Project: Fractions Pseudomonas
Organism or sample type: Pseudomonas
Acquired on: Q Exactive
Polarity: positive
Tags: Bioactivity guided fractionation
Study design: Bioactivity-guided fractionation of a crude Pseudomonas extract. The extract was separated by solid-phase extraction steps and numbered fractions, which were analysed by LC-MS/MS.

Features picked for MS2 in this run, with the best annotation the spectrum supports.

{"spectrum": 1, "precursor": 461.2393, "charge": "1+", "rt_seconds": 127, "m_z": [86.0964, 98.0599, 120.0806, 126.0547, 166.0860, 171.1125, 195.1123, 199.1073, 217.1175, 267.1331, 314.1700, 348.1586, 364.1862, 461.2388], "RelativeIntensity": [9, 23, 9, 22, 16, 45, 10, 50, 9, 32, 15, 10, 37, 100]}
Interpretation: Ion C23H33N4O6+, likely [M+H]+ of C23H32N4O6; structure open. Class: Polypeptides.
Chance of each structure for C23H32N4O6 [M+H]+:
  CC(O)C(NC(=O)C1CCCN1C(=O)C1CCCN1)C(=O)NC(Cc1ccccc1)C(=O)O (in silico), p=23%
  not listed, p=77%

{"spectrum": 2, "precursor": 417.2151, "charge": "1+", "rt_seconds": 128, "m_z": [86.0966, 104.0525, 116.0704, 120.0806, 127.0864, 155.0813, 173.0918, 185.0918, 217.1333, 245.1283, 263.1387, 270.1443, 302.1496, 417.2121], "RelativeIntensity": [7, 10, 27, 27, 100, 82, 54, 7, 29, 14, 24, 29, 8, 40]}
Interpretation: Ion C21H29N4O5+, likely [M+H]+ of C21H28N4O5; structure open. Class: Polypeptides.
Chance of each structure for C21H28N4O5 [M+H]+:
  NCC(=O)N1CCCC1C(=O)NC(Cc1ccccc1)C(=O)N1CCCC1C(=O)O (in silico), p=10%
  not listed, p=90%

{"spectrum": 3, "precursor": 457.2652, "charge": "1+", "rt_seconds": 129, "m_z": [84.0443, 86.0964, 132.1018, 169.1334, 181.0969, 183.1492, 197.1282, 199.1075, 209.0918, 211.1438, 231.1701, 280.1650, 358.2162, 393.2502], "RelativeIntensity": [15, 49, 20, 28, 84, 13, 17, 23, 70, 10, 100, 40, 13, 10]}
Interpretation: Ion C21H37N4O7+, likely [M+H]+ of C21H36N4O7; structure open. Class: Polypeptides.
Chance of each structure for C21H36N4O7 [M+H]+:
  CC(C)CC(NC(=O)C(NC(=O)C1CCCN1C(=O)C(N)CCC(=O)O)C(C)C)C(=O)O (in silico), p=6%
  CCC(C)C(NC(=O)C(NC(=O)C1CCCN1C(=O)C(N)CCC(=O)O)C(C)C)C(=O)O (in silico), p=5%
  not listed, p=89%

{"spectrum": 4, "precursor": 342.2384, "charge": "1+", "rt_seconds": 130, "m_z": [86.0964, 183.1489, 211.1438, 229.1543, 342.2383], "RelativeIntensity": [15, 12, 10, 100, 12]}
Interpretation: Neutral formula C17H31N3O4 ([M+H]+); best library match diprotin A, SMILES C(=O)(O)C(NC(=O)C1CCCN1C(=O)C(N)C(C)CC)C(C)CC. Regioisomers cannot be ruled out by MS2. (Carboxylic acids and derivatives)

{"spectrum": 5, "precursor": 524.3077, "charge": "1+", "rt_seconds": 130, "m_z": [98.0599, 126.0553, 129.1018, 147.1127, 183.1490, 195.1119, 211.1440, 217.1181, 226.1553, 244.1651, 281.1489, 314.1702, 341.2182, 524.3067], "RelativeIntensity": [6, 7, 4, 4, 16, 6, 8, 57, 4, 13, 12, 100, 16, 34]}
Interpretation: Ion C25H42N5O7+, likely [M+H]+ of C25H41N5O7; structure open. Class: Polypeptides.
Chance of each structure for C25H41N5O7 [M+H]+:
  CCC(C)C(NC(=O)C1CCCN1)C(=O)N1CCCC1C(=O)N1CCCC1C(=O)NC(C(=O)O)C(C)O (in silico), p=16%
  CC(C)CC(NC(=O)C1CCCN1)C(=O)N1CCCC1C(=O)N1CCCC1C(=O)NC(C(=O)O)C(C)O (in silico), p=8%
  not listed, p=76%

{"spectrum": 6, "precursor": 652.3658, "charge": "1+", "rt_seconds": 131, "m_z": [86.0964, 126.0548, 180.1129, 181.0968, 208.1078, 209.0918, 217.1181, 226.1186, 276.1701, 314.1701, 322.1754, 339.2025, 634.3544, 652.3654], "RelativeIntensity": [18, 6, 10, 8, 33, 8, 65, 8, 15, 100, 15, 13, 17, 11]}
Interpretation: Ion C30H50N7O9+, likely [M+H]+ of C30H49N7O9; structure open. Class: Polypeptides.
Chance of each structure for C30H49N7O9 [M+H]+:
  CC(C)CC(NC(=O)C1CCCN1C(=O)C(N)CCC(N)=O)C(=O)N1CCCC1C(=O)N1CCCC1C(=O)NC(C(=O)O)C(C)O (in silico), p=16%
  not listed, p=84%

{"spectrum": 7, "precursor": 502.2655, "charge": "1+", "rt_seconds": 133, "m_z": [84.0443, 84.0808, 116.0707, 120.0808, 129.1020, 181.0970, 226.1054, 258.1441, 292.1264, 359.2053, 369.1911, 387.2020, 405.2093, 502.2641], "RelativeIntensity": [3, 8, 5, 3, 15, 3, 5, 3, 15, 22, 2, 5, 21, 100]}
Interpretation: Ion C23H37N5NaO6+, likely [M+Na]+ of C23H37N5O6; structure open. Class: Polypeptides.
Chance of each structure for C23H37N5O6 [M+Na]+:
  CCC(C)C(NC(=O)C1CCCN1C(=O)CNC(=O)C1CCCN1)C(=O)N1CCCC1C(=O)O, p=18%
  not listed, p=82%

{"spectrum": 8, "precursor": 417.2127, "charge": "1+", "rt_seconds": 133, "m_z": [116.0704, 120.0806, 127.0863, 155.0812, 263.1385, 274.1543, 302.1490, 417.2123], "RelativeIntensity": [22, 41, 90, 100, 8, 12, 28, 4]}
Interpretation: Ion C21H29N4O5+, likely [M+H]+ of C21H28N4O5; structure open. Class: Polypeptides.
Chance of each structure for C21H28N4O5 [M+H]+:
  NCC(=O)N1CCCC1C(=O)NC(Cc1ccccc1)C(=O)N1CCCC1C(=O)O (in silico), p=21%
  not listed, p=79%

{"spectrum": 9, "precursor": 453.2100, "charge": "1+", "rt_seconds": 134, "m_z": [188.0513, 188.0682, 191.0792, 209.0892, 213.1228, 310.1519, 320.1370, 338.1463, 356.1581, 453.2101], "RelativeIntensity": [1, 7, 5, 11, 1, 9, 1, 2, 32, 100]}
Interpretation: Unassigned.

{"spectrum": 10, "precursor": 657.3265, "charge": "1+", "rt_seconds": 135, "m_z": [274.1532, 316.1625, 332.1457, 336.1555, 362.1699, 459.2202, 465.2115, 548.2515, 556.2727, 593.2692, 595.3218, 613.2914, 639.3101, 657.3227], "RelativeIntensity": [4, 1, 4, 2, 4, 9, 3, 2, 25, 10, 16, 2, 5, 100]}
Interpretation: Ion C30H46N6NaO9+, likely [M+Na]+ of C30H46N6O9; structure open. Class: Polypeptides.
Chance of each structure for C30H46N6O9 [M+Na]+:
  CC(C)CC(NC(=O)C1CCCN1C(=O)C1CCC(=O)N1)C(=O)N1CCCC1C(=O)N1CCCC1C(=O)NC(C(=O)O)C(C)O (in silico), p=13%
  CCC(C)C(NC(=O)C1CCCN1C(=O)C1CCC(=O)N1)C(=O)N1CCCC1C(=O)N1CCCC1C(=O)NC(C(=O)O)C(C)O (in silico), p=7%
  not listed, p=80%

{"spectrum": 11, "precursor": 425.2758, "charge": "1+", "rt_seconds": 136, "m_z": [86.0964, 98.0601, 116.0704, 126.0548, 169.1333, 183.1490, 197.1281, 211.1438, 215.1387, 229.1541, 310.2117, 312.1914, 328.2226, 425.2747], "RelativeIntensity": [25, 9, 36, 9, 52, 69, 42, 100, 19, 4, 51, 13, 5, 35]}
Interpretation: Ion C21H37N4O5+, likely [M+H]+ of C21H36N4O5; structure open.
Chance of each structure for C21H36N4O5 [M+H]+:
  CC(C)CC(N)C(=O)N1CCCC1C(=O)NC(C(=O)N1CCCC1C(=O)O)C(C)C (in silico), p=14%
  CCC(C)C(N)C(=O)N1CCCC1C(=O)NC(C(=O)N1CCCC1C(=O)O)C(C)C (in silico), p=4%
  not listed, p=82%

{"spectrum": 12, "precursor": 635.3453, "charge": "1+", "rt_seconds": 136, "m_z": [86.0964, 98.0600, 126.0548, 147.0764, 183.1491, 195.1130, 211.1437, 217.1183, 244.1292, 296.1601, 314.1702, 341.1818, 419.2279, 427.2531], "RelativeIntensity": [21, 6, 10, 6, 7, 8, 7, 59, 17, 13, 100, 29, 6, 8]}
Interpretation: Ion C30H47N6O9+, likely [M+H]+ of C30H46N6O9; structure open. Class: Polypeptides.
Chance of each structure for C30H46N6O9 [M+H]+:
  CC(C)CC(NC(=O)C1CCCN1C(=O)C1CCC(=O)N1)C(=O)N1CCCC1C(=O)N1CCCC1C(=O)NC(C(=O)O)C(C)O (in silico), p=13%
  CCC(C)C(NC(=O)C1CCCN1C(=O)C1CCC(=O)N1)C(=O)N1CCCC1C(=O)N1CCCC1C(=O)NC(C(=O)O)C(C)O (in silico), p=3%
  not listed, p=84%

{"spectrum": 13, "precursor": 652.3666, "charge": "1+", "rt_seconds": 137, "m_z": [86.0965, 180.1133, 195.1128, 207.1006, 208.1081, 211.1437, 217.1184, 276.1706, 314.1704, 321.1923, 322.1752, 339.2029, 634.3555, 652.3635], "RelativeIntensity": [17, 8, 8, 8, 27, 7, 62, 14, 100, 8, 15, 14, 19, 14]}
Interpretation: Ion C30H50N7O9+, likely [M+H]+ of C30H49N7O9; structure open. Class: Polypeptides.
Chance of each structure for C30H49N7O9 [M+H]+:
  CC(C)CC(NC(=O)C1CCCN1C(=O)C(N)CCC(N)=O)C(=O)N1CCCC1C(=O)N1CCCC1C(=O)NC(C(=O)O)C(C)O (in silico), p=16%
  not listed, p=84%

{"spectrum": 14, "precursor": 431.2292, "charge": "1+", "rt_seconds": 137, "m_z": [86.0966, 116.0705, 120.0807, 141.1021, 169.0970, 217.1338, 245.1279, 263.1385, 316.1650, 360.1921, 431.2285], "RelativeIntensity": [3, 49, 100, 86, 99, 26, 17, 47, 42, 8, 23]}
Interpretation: Ion C22H31N4O5+, likely [M+H]+ of C22H30N4O5; structure open. Class: Polypeptides.
Chance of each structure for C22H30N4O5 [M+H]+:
  CC(N)C(=O)N1CCCC1C(=O)NC(Cc1ccccc1)C(=O)N1CCCC1C(=O)O (in silico), p=22%
  not listed, p=78%

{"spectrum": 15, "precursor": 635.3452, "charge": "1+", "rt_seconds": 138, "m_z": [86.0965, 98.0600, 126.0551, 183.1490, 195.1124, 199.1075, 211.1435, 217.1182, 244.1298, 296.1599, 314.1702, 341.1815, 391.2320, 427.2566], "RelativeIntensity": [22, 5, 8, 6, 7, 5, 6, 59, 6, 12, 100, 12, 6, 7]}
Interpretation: Ion C30H47N6O9+, likely [M+H]+ of C30H46N6O9; structure open. Class: Polypeptides.
Chance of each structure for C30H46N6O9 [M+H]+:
  CC(C)CC(NC(=O)C1CCCN1C(=O)C1CCC(=O)N1)C(=O)N1CCCC1C(=O)N1CCCC1C(=O)NC(C(=O)O)C(C)O (in silico), p=13%
  CCC(C)C(NC(=O)C1CCCN1C(=O)C1CCC(=O)N1)C(=O)N1CCCC1C(=O)N1CCCC1C(=O)NC(C(=O)O)C(C)O (in silico), p=3%
  not listed, p=84%

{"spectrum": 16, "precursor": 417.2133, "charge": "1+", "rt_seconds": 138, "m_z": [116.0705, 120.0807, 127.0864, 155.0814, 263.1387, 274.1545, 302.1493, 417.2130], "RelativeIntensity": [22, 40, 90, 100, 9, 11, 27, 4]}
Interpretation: Ion C21H29N4O5+, likely [M+H]+ of C21H28N4O5; structure open. Class: Polypeptides.
Chance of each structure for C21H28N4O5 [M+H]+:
  NCC(=O)N1CCCC1C(=O)NC(Cc1ccccc1)C(=O)N1CCCC1C(=O)O (in silico), p=21%
  not listed, p=79%

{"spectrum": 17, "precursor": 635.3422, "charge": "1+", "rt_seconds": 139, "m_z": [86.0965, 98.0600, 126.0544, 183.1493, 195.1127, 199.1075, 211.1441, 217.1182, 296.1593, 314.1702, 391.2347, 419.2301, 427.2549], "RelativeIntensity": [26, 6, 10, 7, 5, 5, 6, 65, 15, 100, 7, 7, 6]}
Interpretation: Ion C30H47N6O9+, likely [M+H]+ of C30H46N6O9; structure open. Class: Polypeptides.
Chance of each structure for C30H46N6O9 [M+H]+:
  CC(C)CC(NC(=O)C1CCCN1C(=O)C1CCC(=O)N1)C(=O)N1CCCC1C(=O)N1CCCC1C(=O)NC(C(=O)O)C(C)O (in silico), p=13%
  CCC(C)C(NC(=O)C1CCCN1C(=O)C1CCC(=O)N1)C(=O)N1CCCC1C(=O)N1CCCC1C(=O)NC(C(=O)O)C(C)O (in silico), p=3%
  not listed, p=84%

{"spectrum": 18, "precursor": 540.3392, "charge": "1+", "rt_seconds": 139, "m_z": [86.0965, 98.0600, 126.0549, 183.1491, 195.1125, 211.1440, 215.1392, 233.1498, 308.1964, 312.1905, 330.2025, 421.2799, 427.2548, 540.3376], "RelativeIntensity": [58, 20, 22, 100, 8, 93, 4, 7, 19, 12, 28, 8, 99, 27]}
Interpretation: Ion C26H46N5O7+, likely [M+H]+ of C26H45N5O7; structure open. Class: Polypeptides.
Chance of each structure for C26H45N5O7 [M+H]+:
  CCC(C)C(N)C(=O)N1CCCC1C(=O)N1CCCC1C(=O)NC(CC(C)C)C(=O)NC(C(=O)O)C(C)O, p=46%
  CCC(C)C(N)C(=O)N1CCCC1C(=O)N1CCCC1C(=O)NC(C(=O)NC(C(=O)O)C(C)O)C(C)CC (in silico), p=4%
  CC(C)CC(N)C(=O)N1CCCC1C(=O)N1CCCC1C(=O)NC(CC(C)C)C(=O)NC(C(=O)O)C(C)O (in silico), p=3%
  not listed, p=47%

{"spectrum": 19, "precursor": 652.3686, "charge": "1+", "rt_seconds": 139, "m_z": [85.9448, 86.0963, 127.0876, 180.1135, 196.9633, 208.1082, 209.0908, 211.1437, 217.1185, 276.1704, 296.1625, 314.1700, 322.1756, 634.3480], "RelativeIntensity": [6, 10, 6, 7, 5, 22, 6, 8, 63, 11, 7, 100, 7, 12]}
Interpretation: Ion C30H50N7O9+, likely [M+H]+ of C30H49N7O9; structure open. Class: Polypeptides.
Chance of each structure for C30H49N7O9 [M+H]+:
  CC(C)CC(NC(=O)C1CCCN1C(=O)C(N)CCC(N)=O)C(=O)N1CCCC1C(=O)N1CCCC1C(=O)NC(C(=O)O)C(C)O (in silico), p=16%
  not listed, p=84%

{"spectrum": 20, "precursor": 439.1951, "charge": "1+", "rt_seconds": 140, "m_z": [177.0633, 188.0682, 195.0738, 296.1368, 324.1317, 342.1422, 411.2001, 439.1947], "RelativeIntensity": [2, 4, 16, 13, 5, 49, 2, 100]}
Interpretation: Ion C21H28N4NaO5+, likely [M+Na]+ of C21H28N4O5; structure open.
Chance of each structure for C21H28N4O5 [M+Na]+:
  NCC(=O)N1CCCC1C(=O)NC(Cc1ccccc1)C(=O)N1CCCC1C(=O)O (in silico), p=16%
  not listed, p=84%
